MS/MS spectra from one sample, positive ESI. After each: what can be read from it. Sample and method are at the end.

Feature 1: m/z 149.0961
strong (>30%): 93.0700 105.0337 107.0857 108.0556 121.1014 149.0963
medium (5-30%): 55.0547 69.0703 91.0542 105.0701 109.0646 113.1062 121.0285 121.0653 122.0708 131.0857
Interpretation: Composition C10H13O+; not identified further. Confidence 1.00. RT 11.5 min.
Peak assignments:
  55.0547 C4H7+ (C6H6O lost)
  69.0703 C5H9+ (C5H4O lost)
  91.0542 C7H7+ (C3H6O lost)
  93.0700 C7H9+ (C3H4O lost)
  105.0337 C7H5O+ (C3H8 lost)
  105.0701 C8H9+ (C2H4O lost)
  107.0857 C8H11+ (C2H2O lost)
  109.0646 C7H9O+ (C3H4 lost)
  121.0653 C8H9O+ (C2H4 lost)
  121.1014 C9H13+ (CO lost)
  131.0857 C10H11+ (H2O lost)
  149.0963 precursor

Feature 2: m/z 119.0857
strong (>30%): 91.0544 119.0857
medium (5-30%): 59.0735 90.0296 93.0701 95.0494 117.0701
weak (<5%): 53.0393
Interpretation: Composition C9H11+; not identified further. Another ion of the same compound would help confirm this. Confidence 0.98. RT 11.7 min.
Peak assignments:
  53.0393 C4H5+ (C5H6 lost)
  91.0544 C7H7+ (C2H4 lost)
  93.0701 C7H9+ (C2H2 lost)
  119.0857 precursor

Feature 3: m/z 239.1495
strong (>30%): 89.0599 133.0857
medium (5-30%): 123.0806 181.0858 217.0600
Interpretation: Ion C10H23O6+, likely [M+H]+ of C10H22O6; structure open. Class: Organooxygen compounds. Confidence 0.99. RT 11.7 min.
Chance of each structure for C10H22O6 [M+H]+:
  pentaethylene glycol, OCCOCCOCCOCCOCCO: 30%
  other: 70%
Peak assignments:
  89.0599 C4H9O2+
  123.0806 C8H11O+
  133.0857 C6H13O3+

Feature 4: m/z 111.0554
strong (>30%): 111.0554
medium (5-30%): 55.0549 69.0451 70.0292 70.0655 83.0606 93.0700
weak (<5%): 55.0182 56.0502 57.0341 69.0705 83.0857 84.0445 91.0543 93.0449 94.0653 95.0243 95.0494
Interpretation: Composition C5H7N2O+; not identified further. Confidence 1.00. RT 11.8 min.
Peak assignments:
  55.0182 C3H3O+ (C2H4N2 lost)
  55.0549 C4H7+ (CN2O lost)
  56.0502 C3H6N+ (C2HNO lost)
  57.0341 C3H5O+ (C2H2N2 lost)
  69.0451 C3H5N2+ (C2H2O lost)
  70.0292 C3H4NO+ (C2H3N lost)
  83.0606 C4H7N2+ (CO lost)
  84.0445 C4H6NO+ (HCN lost)
  93.0449 C5H5N2+ (H2O lost)
  95.0243 C4H3N2O+ (CH4 lost)
  111.0554 precursor

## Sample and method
Organism: Pseudomonas psychrophila
MS platform: Q Exactive
Study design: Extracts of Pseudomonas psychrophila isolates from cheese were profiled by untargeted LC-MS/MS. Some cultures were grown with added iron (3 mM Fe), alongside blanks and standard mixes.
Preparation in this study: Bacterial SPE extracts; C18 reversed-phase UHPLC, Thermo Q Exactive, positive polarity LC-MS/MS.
Method: C18 RP, positive, Q Exactive
Treatment: 3 mM iron added
Dose: 3 mM
Data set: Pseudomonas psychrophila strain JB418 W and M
